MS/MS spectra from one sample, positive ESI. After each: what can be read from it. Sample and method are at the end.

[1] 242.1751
#1 242.1749 : 100 C13H24NO3+ (precursor)
#2 75.0447 : 35 C3H7O2+
#3 58.0658 : 11 C3H8N+
#4 114.0917 : 10 C6H12NO+
#5 210.1491 : 6 C12H20NO2+ (CH4O lost)
#6 96.0812 : 4 C6H10N+
#7 178.1229 : 4 C11H16NO+ (C2H8O2 lost)
#8 178.0862 : 3
#9 81.0704 : 3 C6H9+
#10 136.1120 : 3 C9H14N+
#11 150.1281 : 3 C10H16N+ (C3H8O3 lost)
#12 98.0969 : 2 C6H12N+
#13 210.1141 : 2
#14 123.1172 : 2 C9H15+
ID: The ion is C13H24NO3+. (p = 0.99). Retention 4.9 min.

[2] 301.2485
#1 198.1489 : 100 C11H20NO2+
#2 170.1540 : 79 C10H20NO+
#3 86.0970 : 47 C5H12N+
#4 214.1438 : 46 C11H20NO3+ (C5H13N lost)
#5 196.1333 : 31
#6 88.1126 : 19 C5H14N+
#7 186.1490 : 17 C10H20NO2+
#8 301.2485 : 15 C16H33N2O3+ (precursor)
#9 168.1384 : 15 C10H18NO+
#10 69.0705 : 12 C5H9+
#11 111.0444 : 9 C6H7O2+
#12 128.0708 : 9 C6H10NO2+
#13 104.1074 : 8 C5H14NO+
#14 71.0862 : 7 C5H11+
ID: C16H33N2O3+; most likely C16H32N2O3 as [M+H]+. No structure assigned. Class: Fatty Acyls. (p = 0.99). Retention 4.9 min.
Possible structures for C16H32N2O3 [M+H]+ (probability): CCCCCNC(=O)CCCCC(=O)NCCCCCO (in silico) 18%; not listed 82%

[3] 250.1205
#1 204.1151 : 100 C10H19ClNO+ (CH2O2 lost)
#2 232.1100 : 55 C11H19ClNO2+ (H2O lost)
#3 69.0705 : 19 C5H9+
#4 122.0734 : 15 C5H13ClN+
#5 105.0470 : 8 C5H10Cl+
#6 111.0444 : 4
#7 186.1045 : 3
#8 85.0654 : 3
#9 168.1384 : 3
#10 214.0994 : 2
ID: C11H21ClNO3+; most likely C11H20ClNO3 as [M+H]+. No structure assigned. Class: Fatty Acyls. (p = 0.97). Retention 4.9 min.
Possible structures for C11H20ClNO3 [M+H]+ (probability): O=C(O)CCCCC(=O)NCCCCCCl (in silico) 21%; not listed 79%

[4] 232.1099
#1 204.1151 : 100 C10H19ClNO+ (CO lost)
#2 69.0706 : 47 C5H9+
#3 232.1101 : 18 C11H19ClNO2+ (precursor)
#4 122.0734 : 15 C5H13ClN+
#5 105.0470 : 12 C5H10Cl+
#6 186.1045 : 6 C10H17ClN+ (CH2O2 lost)
#7 168.1385 : 6 C10H18NO+ (CHClO lost)
#8 111.0444 : 5 C6H7O2+
#9 83.0497 : 4 C5H7O+
#10 85.0653 : 4 C5H9O+
#11 214.0995 : 2
#12 100.0761 : 2
ID: The ion is C11H19ClNO2+. (p = 0.99). Retention 4.9 min.

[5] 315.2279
#1 100.0761 : 100 C5H10NO+
#2 198.1489 : 70 C11H20NO2+
#3 170.1539 : 59 C10H20NO+
#4 88.1126 : 13 C5H14N+
#5 315.2278 : 6 C16H31N2O4+ (precursor)
#6 101.0601 : 6 C5H9O2+
#7 71.0862 : 5 C5H11+
#8 200.1282 : 5 C10H18NO3+
#9 85.0653 : 4 C5H9O+
#10 192.1020 : 4
#11 228.1231 : 3
#12 111.0444 : 3
#13 197.1648 : 3
#14 118.0865 : 2
ID: C16H31N2O4+; most likely C16H30N2O4 as [M+H]+. No structure assigned. (p = 0.98). Retention 4.9 min.
Possible structures for C16H30N2O4 [M+H]+ (probability): CCCCCNC(=O)CCCCC(=O)NCCCCC(=O)O (in silico) 11%; not listed 89%

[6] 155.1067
#1 99.0445 : 100 C5H7O2+ (C4H8 lost)
#2 155.1067 : 64 C9H15O2+ (precursor)
#3 98.9846 : 48
#4 57.0706 : 45 C4H9+ (C5H6O2 lost)
#5 67.0549 : 22 C5H7+ (C4H8O2 lost)
#6 109.1015 : 6 C8H13+ (CH2O2 lost)
#7 81.0705 : 4
#8 127.0156 : 3
#9 113.9641 : 3
#10 55.0550 : 3
#11 72.9377 : 3
#12 109.0650 : 2
ID: C9H15O2+; most likely C9H14O2 as [M+H]+. No structure assigned. (p = 0.96). Retention 5.0 min.

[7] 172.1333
#1 109.1015 : 100 C8H13+ (CH5NO2 lost)
#2 67.0549 : 67 C5H7+
#3 83.0861 : 8 C6H11+ (C3H7NO2 lost)
#4 155.1068 : 8 C9H15O2+ (NH3 lost)
#5 95.0860 : 7 C7H11+ (C2H7NO2 lost)
#6 81.0705 : 7 C6H9+ (C3H9NO2 lost)
#7 119.0858 : 6 C9H11+ (2 H2O + NH3 lost)
#8 59.0499 : 5 C3H7O+
#9 137.0962 : 4 C9H13O+ (H2O + NH3 lost)
#10 111.0808 : 4
#11 91.0548 : 4
#12 148.9772 : 3
#13 71.0498 : 3
#14 55.0550 : 3
ID: The ion is C9H18NO2+. (p = 1.00). Retention 5.0 min.

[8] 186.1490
#1 186.1492 : 100 C10H20NO2+ (precursor)
#2 95.0860 : 63 C7H11+ (C3H9NO2 lost)
#3 109.1016 : 60 C8H13+ (C2H7NO2 lost)
#4 137.0962 : 58 C9H13O+ (CH7NO lost)
#5 71.0498 : 57 C4H7O+
#6 67.0549 : 42 C5H7+
#7 119.0858 : 34 C9H11+ (CH9NO2 lost)
#8 93.0704 : 25 C7H9+ (C3H11NO2 lost)
#9 134.0965 : 21
#10 91.0550 : 20 C7H7+ (C3H13NO2 lost)
#11 154.1226 : 19 C9H16NO+ (CH4O lost)
#12 88.1126 : 16
#13 69.0705 : 12 C5H9+
#14 136.1123 : 10 C9H14N+ (CH6O2 lost)
ID: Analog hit: gabapentin | NCC1(CC(=O)O)CCCCC1 | [M+H]+ | delta +14.0157 | +CH2. Ion C10H20NO2+, neutral C10H19NO2. Treat the relationship as a lead only. Retention 5.0 min.

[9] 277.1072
#1 121.0287 : 100 C7H5O2+
#2 217.0861 : 24 C13H13O3+ (C2H4O2 lost)
#3 123.0443 : 19 C7H7O2+
#4 189.0912 : 18 C12H13O2+ (C3H4O3 lost)
#5 231.1017 : 14 C14H15O3+ (CH2O2 lost)
#6 135.0807 : 12 C9H11O+
#7 171.0806 : 9 C12H11O+
#8 259.0967 : 8 C15H15O4+ (H2O lost)
#9 183.0654 : 7 C9H11O4+ (C6H6O lost)
#10 213.0914 : 6 C14H13O2+ (CH2O2 + H2O lost)
#11 161.0962 : 5 C11H13O+
#12 121.0650 : 5 C8H9O+
#13 173.0965 : 4
#14 185.0963 : 3
ID: C15H17O5+; most likely C15H16O5 as [M+H]+. No structure assigned. (p = 0.91). Retention 5.1 min.

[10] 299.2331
#1 198.1490 : 100 C11H20NO2+
#2 170.1540 : 67 C10H20NO+
#3 85.0654 : 54 C5H9O+
#4 84.0814 : 33 C5H10N+
#5 212.1282 : 24 C11H18NO3+ (C5H13N lost)
#6 88.1126 : 12 C5H14N+
#7 184.1335 : 11 C10H18NO2+
#8 100.0761 : 8 C5H10NO+
#9 71.0862 : 6 C5H11+
#10 110.0605 : 4
#11 102.0916 : 3
#12 111.0445 : 3
#13 128.0708 : 3
#14 194.1177 : 3
ID: C16H31N2O3+; most likely C16H30N2O3 as [M+H]+. No structure assigned. (p = 0.92). Retention 5.1 min.

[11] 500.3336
#1 114.0917 : 100 C6H12NO+
#2 210.1490 : 78 C12H20NO2+
#3 182.1542 : 25 C11H20NO+
#4 100.1126 : 25 C6H14N+
#5 242.1751 : 12 C13H24NO3+
#6 259.2016 : 12 C13H27N2O3+
#7 337.2121 : 12
#8 228.1597 : 10 C12H22NO3+
#9 111.0445 : 9 C6H7O2+
#10 369.2388 : 9 C19H33N2O5+
#11 128.0709 : 9 C6H10NO2+
#12 209.1651 : 8 C12H21N2O+
#13 74.0971 : 8 C4H12N+
#14 500.3344 : 6 C25H46N3O7+ (precursor)
ID: C25H46N3O7+; most likely C25H45N3O7 as [M+H]+. No structure assigned. Class: Fatty Acyls. (p = 0.99). Retention 5.2 min.

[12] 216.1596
#1 156.1385 : 100 C9H18NO+ (C2H4O2 lost)
#2 184.1333 : 76 C10H18NO2+ (CH4O lost)
#3 74.0971 : 23 C4H12N+
#4 57.0706 : 11 C4H9+
#5 111.0444 : 10 C6H7O2+
#6 115.0756 : 5 C6H11O2+
#7 85.0654 : 5 C5H9O+
#8 100.0762 : 3
#9 138.1279 : 3
#10 170.1539 : 3
#11 129.0549 : 2
#12 143.0706 : 2
#13 83.0497 : 2
ID: The ion is C11H22NO3+. Class: Fatty Acyls. (p = 1.00). Retention 5.2 min.

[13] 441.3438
#1 210.1491 : 100 C12H20NO2+
#2 198.1491 : 98 C11H20NO2+
#3 170.1541 : 63 C10H20NO+
#4 182.1541 : 33 C11H20NO+
#5 100.1126 : 33 C6H14N+
#6 244.2022 : 21 C12H26N3O2+
#7 209.1651 : 20 C12H21N2O+
#8 297.2540 : 20 C17H33N2O2+
#9 128.0709 : 18 C6H10NO2+
#10 424.3170 : 18
#11 314.2804 : 17 C17H36N3O2+
#12 88.1127 : 16 C5H14N+
#13 337.2123 : 16
#14 227.1755 : 15 C12H23N2O2+
ID: The ion is C23H45N4O4+. (p = 0.99). Retention 5.2 min.

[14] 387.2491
#1 196.1334 : 100 C11H18NO2+
#2 210.1490 : 48 C12H20NO2+
#3 100.1125 : 43 C6H14N+
#4 114.0553 : 43 C5H8NO2+
#5 323.1970 : 27 C17H27N2O4+ (C2H8O2 lost)
#6 182.1541 : 24 C11H20NO+
#7 228.1596 : 18 C12H22NO3+
#8 101.0602 : 17 C5H9O2+
#9 129.0549 : 16 C6H9O3+
#10 168.1385 : 14 C10H18NO+
#11 111.0444 : 13 C6H7O2+
#12 213.1600 : 11 C11H21N2O2+
#13 355.2231 : 10 C18H31N2O5+ (CH4O lost)
#14 126.0551 : 10 C6H8NO2+
ID: C19H35N2O6+; most likely C19H34N2O6 as [M+H]+. No structure assigned. (p = 1.00). Retention 5.3 min.

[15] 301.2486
#1 198.1489 : 100 C11H20NO2+
#2 170.1540 : 73 C10H20NO+
#3 196.1333 : 59
#4 128.0708 : 26 C6H10NO2+
#5 283.2380 : 23 C16H31N2O2+ (H2O lost)
#6 168.1384 : 18 C10H18NO+
#7 214.1438 : 17 C11H20NO3+ (C5H13N lost)
#8 88.1126 : 13 C5H14N+
#9 69.0705 : 12 C5H9+
#10 111.0444 : 11 C6H7O2+
#11 86.0970 : 11 C5H12N+
#12 301.2486 : 10 C16H33N2O3+ (precursor)
#13 100.0761 : 9 C5H10NO+
#14 140.0706 : 7 C7H10NO2+
ID: C16H33N2O3+; most likely C16H32N2O3 as [M+H]+. No structure assigned. Class: Fatty Acyls. (p = 0.97). Retention 5.3 min.
Possible structures for C16H32N2O3 [M+H]+ (probability): CCCCCNC(=O)CCCCC(=O)NCCCCCO (in silico) 18%; not listed 82%

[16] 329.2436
#1 100.1126 : 100 C6H14N+
#2 170.1541 : 76 C10H20NO+
#3 210.1491 : 37 C12H20NO2+
#4 187.1805 : 23 C10H23N2O+
#5 297.2178 : 19 C16H29N2O3+ (CH4O lost)
#6 228.1592 : 18 C12H22NO3+
#7 100.0762 : 15 C5H10NO+
#8 111.0445 : 13 C6H7O2+
#9 259.2018 : 13 C13H27N2O3+ (C4H6O lost)
#10 182.1540 : 9 C11H20NO+
#11 83.0861 : 8 C6H11+
#12 283.1337 : 6
#13 227.1760 : 6 C12H23N2O2+
#14 55.0550 : 5 C4H7+
ID: C17H33N2O4+; most likely C17H32N2O4 as [M+H]+. No structure assigned. Class: Fatty Acyls. (p = 0.96). Retention 5.4 min.

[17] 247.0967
#1 247.0965 : 100 C14H15O4+ (precursor)
#2 187.0755 : 97 C12H11O2+ (C2H4O2 lost)
#3 188.0834 : 76 C12H12O2+•
#4 159.0806 : 74 C11H11O+ (C3H4O3 lost)
#5 215.0703 : 62 C13H11O3+ (CH4O lost)
#6 121.0287 : 35 C7H5O2+
#7 135.0806 : 27 C9H11O+
#8 233.0808 : 25 C13H13O4+ (CH2 lost)
#9 219.1015 : 20 C13H15O3+ (CO lost)
#10 153.0547 : 18 C8H9O3+ (C6H6O lost)
#11 145.0650 : 15 C10H9O+
#12 191.1066 : 15 C12H15O2+ (C2O2 lost)
#13 131.0857 : 13 C10H11+
#14 125.0598 : 11 C7H9O2+
ID: The ion is C14H15O4+. (p = 1.00). Retention 5.4 min.

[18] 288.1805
#1 114.0917 : 100 C6H12NO+
#2 96.0813 : 35 C6H10N+
#3 224.1282 : 26 C12H18NO3+ (C2H8O2 lost)
#4 228.1596 : 20 C12H22NO3+ (C2H4O2 lost)
#5 206.1177 : 19 C12H16NO2+ (C2H10O3 lost)
#6 129.0912 : 18 C7H13O2+
#7 111.0445 : 16 C6H7O2+
#8 69.0706 : 14 C5H9+
#9 256.1544 : 13 C13H22NO4+ (CH4O lost)
#10 146.1177 : 12 C7H16NO2+
#11 178.1227 : 7 C11H16NO+
#12 97.0653 : 6 C6H9O+
#13 115.0757 : 6 C6H11O2+
#14 143.0704 : 4
ID: C14H26NO5+; most likely C14H25NO5 as [M+H]+. No structure assigned. (p = 1.00). Retention 5.4 min.
Possible structures for C14H25NO5 [M+H]+ (probability): COC(=O)CCCCCNC(=O)CCCCCC(=O)O (in silico) 10%; COC(=O)CCCCCNC(=O)CCCCC(=O)OC (in silico) 5%; not listed 85%

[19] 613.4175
#1 210.1490 : 100 C12H20NO2+
#2 182.1541 : 32 C11H20NO+
#3 100.1125 : 29 C6H14N+
#4 228.1597 : 17 C12H22NO3+
#5 337.2124 : 17 C18H29N2O4+
#6 209.1652 : 14 C12H21N2O+
#7 128.0707 : 13 C6H10NO2+
#8 111.0445 : 10 C6H7O2+
#9 242.1754 : 9 C13H24NO3+
#10 336.2275 : 7
#11 140.0709 : 6 C7H10NO2+
#12 227.1744 : 6
#13 595.4037 : 6
#14 369.2379 : 6
ID: C31H57N4O8+; most likely C31H56N4O8 as [M+H]+. No structure assigned. Class: Fatty Acyls. (p = 0.91). Retention 5.5 min.

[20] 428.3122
#1 198.1490 : 100 C11H20NO2+
#2 170.1541 : 74 C10H20NO+
#3 74.0971 : 70 C4H12N+
#4 196.1333 : 68 C11H18NO2+
#5 114.0553 : 36 C5H8NO2+
#6 323.1966 : 28
#7 210.1493 : 20 C12H20NO2+
#8 100.1124 : 18 C6H14N+
#9 88.1126 : 15 C5H14N+
#10 213.1599 : 15 C11H21N2O2+
#11 231.1699 : 10
#12 410.3011 : 10
#13 182.1538 : 9 C11H20NO+
#14 168.1384 : 7 C10H18NO+
ID: The ion is C22H42N3O5+. Class: Fatty Acyls. (p = 0.99). Retention 5.5 min.

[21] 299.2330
#1 198.1489 : 100 C11H20NO2+
#2 170.1540 : 79 C10H20NO+
#3 128.0708 : 59 C6H10NO2+
#4 85.0653 : 42 C5H9O+
#5 155.1431 : 30 C10H19O+
#6 100.0761 : 18 C5H10NO+
#7 88.1126 : 16 C5H14N+
#8 98.0969 : 15 C6H12N+
#9 111.0444 : 15 C6H7O2+
#10 212.1281 : 15 C11H18NO3+ (C5H13N lost)
#11 254.2115 : 14 C15H28NO2+ (CH3NO lost)
#12 282.2065 : 14 C16H28NO3+ (NH3 lost)
#13 114.0917 : 14 C6H12NO+
#14 172.1697 : 8 C10H22NO+
ID: The ion is C16H31N2O3+. (p = 0.97). Retention 5.6 min.

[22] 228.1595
#1 168.1383 : 100 C10H18NO+ (C2H4O2 lost)
#2 196.1332 : 66 C11H18NO2+ (CH4O lost)
#3 86.0969 : 29 C5H12N+
#4 111.0444 : 25 C6H7O2+
#5 69.0705 : 17 C5H9+
#6 70.0658 : 14 C4H8N+
#7 112.0760 : 9 C6H10NO+
#8 128.0708 : 8 C6H10NO2+
#9 140.0706 : 8 C7H10NO2+ (C5H12O lost)
#10 115.0758 : 7 C6H11O2+
#11 100.0761 : 6 C5H10NO+
#12 83.0498 : 5 C5H7O+
#13 143.0706 : 4 C7H11O3+ (C5H11N lost)
#14 55.0550 : 3
ID: The ion is C12H22NO3+. Class: Fatty Acyls. (p = 1.00). Retention 5.6 min.

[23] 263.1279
#1 217.1224 : 100 C14H17O2+ (CH2O2 lost)
#2 151.0755 : 58 C9H11O2+
#3 189.1273 : 48 C13H17O+ (C2H2O3 lost)
#4 175.1120 : 40 C12H15O+ (C3H4O3 lost)
#5 263.1294 : 39 C15H19O4+ (precursor)
#6 105.0704 : 35 C8H9+
#7 135.0806 : 31 C9H11O+
#8 203.1070 : 27 C13H15O2+ (C2H4O2 lost)
#9 171.1170 : 26 C13H15+ (C2H4O4 lost)
#10 133.1014 : 25 C10H13+
#11 147.1168 : 25 C11H15+
#12 121.0649 : 24 C8H9O+
#13 133.0646 : 24 C9H9O+
#14 119.0857 : 24 C9H11+
ID: The ion is C15H19O4+. (p = 1.00). Retention 5.6 min.

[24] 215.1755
#1 170.1541 : 100 C10H20NO+ (CH3NO lost)
#2 198.1490 : 94 C11H20NO2+ (NH3 lost)
#3 88.1126 : 12 C5H14N+
#4 100.0761 : 11 C5H10NO+
#5 71.0863 : 11 C5H11+
#6 128.0710 : 9 C6H10NO2+ (C5H13N lost)
#7 111.0445 : 7 C6H7O2+
#8 187.1117 : 6
#9 159.1171 : 6
#10 169.1015 : 6
#11 85.0655 : 5 C5H9O+
#12 143.0858 : 4
#13 173.0968 : 4
#14 145.1014 : 4
ID: C11H23N2O2+; most likely C11H22N2O2 as [M+H]+. No structure assigned. Class: Fatty Acyls. (p = 0.96). Retention 5.7 min.
Possible structures for C11H22N2O2 [M+H]+ (probability): N'-pentylhexanediamide, CCCCCNC(=O)CCCCC(N)=O 38%; CCC(C)CNC(=O)CCCCC(N)=O (in silico) 7%; N'-(3-methylbutyl)hexanediamide, CC(C)CCNC(=O)CCCCC(N)=O 4%; not listed 51%

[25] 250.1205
#1 190.0995 : 100 C9H17ClNO+ (C2H4O2 lost)
#2 218.0945 : 98 C10H17ClNO2+ (CH4O lost)
#3 101.0602 : 31 C5H9O2+
#4 129.0548 : 22 C6H9O3+
#5 69.0705 : 14 C5H9+
#6 86.0606 : 10 C4H8NO+
#7 114.0554 : 10 C5H8NO2+
#8 154.1226 : 7 C9H16NO+ (C2H5ClO2 lost)
#9 122.0733 : 6 C5H13ClN+
#10 59.0500 : 6 C3H7O+
#11 232.1703 : 5
#12 105.0470 : 3
#13 126.0549 : 3
#14 219.2648 : 3
ID: C11H21ClNO3+; most likely C11H20ClNO3 as [M+H]+. No structure assigned. Class: Fatty Acyls. (p = 0.96). Retention 5.8 min.

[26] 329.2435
#1 184.1333 : 100 C10H18NO2+
#2 156.1384 : 82 C9H18NO+
#3 114.0917 : 52 C6H12NO+
#4 224.1281 : 26
#5 96.0813 : 26 C6H10N+
#6 129.0912 : 21 C7H13O2+
#7 206.1177 : 17
#8 74.0970 : 16 C4H12N+
#9 256.1542 : 16 C13H22NO4+ (C4H11N lost)
#10 69.0705 : 14 C5H9+
#11 228.1597 : 12 C12H22NO3+
#12 329.2430 : 9 C17H33N2O4+ (precursor)
#13 57.0706 : 7 C4H9+
#14 146.1179 : 6 C7H16NO2+
ID: C17H33N2O4+; most likely C17H32N2O4 as [M+H]+. No structure assigned. Class: Fatty Acyls. (p = 0.97). Retention 5.8 min.
Possible structures for C17H32N2O4 [M+H]+ (probability): CCCCNC(=O)CCCCC(=O)NCCCCCC(=O)OC (in silico) 13%; not listed 87%

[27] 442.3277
#1 198.1490 : 100 C11H20NO2+
#2 210.1489 : 95 C12H20NO2+
#3 170.1540 : 77 C10H20NO+
#4 182.1541 : 38 C11H20NO+
#5 100.1125 : 33 C6H14N+
#6 228.1595 : 20 C12H22NO3+
#7 337.2122 : 17
#8 88.1126 : 17 C5H14N+
#9 128.0708 : 15 C6H10NO2+
#10 424.3170 : 14
#11 297.2538 : 14 C17H33N2O2+
#12 245.1860 : 13 C12H25N2O3+
#13 209.1650 : 13 C12H21N2O+
#14 111.0444 : 10 C6H7O2+
ID: C23H44N3O5+; most likely C23H43N3O5 as [M+H]+. No structure assigned. (p = 0.98). Retention 5.8 min.

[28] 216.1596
#1 184.1333 : 100 C10H18NO2+ (CH4O lost)
#2 156.1385 : 93 C9H18NO+ (C2H4O2 lost)
#3 101.0602 : 25 C5H9O2+
#4 129.0548 : 17 C6H9O3+ (C5H13N lost)
#5 88.1126 : 10 C5H14N+
#6 86.0606 : 10 C4H8NO+
#7 114.0554 : 8 C5H8NO2+
#8 71.0862 : 4 C5H11+
#9 59.0499 : 3
ID: C11H22NO3+; most likely C11H21NO3 as [M+H]+. No structure assigned. Class: Fatty Acyls. (p = 1.00). Retention 5.8 min.

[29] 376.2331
#1 121.0650 : 100 C8H9O+
#2 89.0602 : 61 C4H9O2+
#3 165.0911 : 32 C10H13O2+
#4 133.0860 : 20 C6H13O3+
#5 93.0704 : 17 C7H9+
#6 74.0971 : 11
#7 209.1171 : 6
#8 147.0806 : 5 C10H11O+
#9 177.1127 : 4 C8H17O4+
#10 91.0547 : 4
#11 119.0494 : 3
#12 95.0496 : 3
#13 87.0444 : 2
#14 359.2044 : 2
ID: The ion is C18H34NO7+. Class: Phenol ethers. (p = 1.00). Retention 5.8 min.

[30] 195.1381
#1 137.0962 : 100 C9H13O+ (C3H6O lost)
#2 153.0911 : 71 C9H13O2+ (C3H6 lost)
#3 121.1014 : 64 C9H13+ (C3H6O2 lost)
#4 57.0706 : 37 C4H9+
#5 195.1386 : 32 C12H19O2+ (precursor)
#6 135.1168 : 30 C10H15+ (C2H4O2 lost)
#7 111.0807 : 27 C7H11O+ (C5H8O lost)
#8 152.0833 : 27 C9H12O2+•
#9 93.0703 : 24 C7H9+
#10 177.1272 : 24 C12H17O+ (H2O lost)
#11 107.0861 : 22 C8H11+ (C4H8O2 lost)
#12 149.1324 : 20 C11H17+ (CH2O2 lost)
#13 119.0858 : 17 C9H11+ (C3H8O2 lost)
#14 149.0962 : 16 C10H13O+ (C2H6O lost)
ID: The ion is C12H19O2+. (p = 1.00). Retention 5.9 min.

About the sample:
Source given for the study: environmental samples
MS platform: Q Exactive HF
Preparation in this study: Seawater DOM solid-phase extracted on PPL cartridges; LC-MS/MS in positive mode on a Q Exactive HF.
Sample: method: LC-MS/MS positive mode, Q Exactive HF; extract: PPL solid-phase extraction; material: seawater dissolved organic matter; setting: incubation experiment E1
Data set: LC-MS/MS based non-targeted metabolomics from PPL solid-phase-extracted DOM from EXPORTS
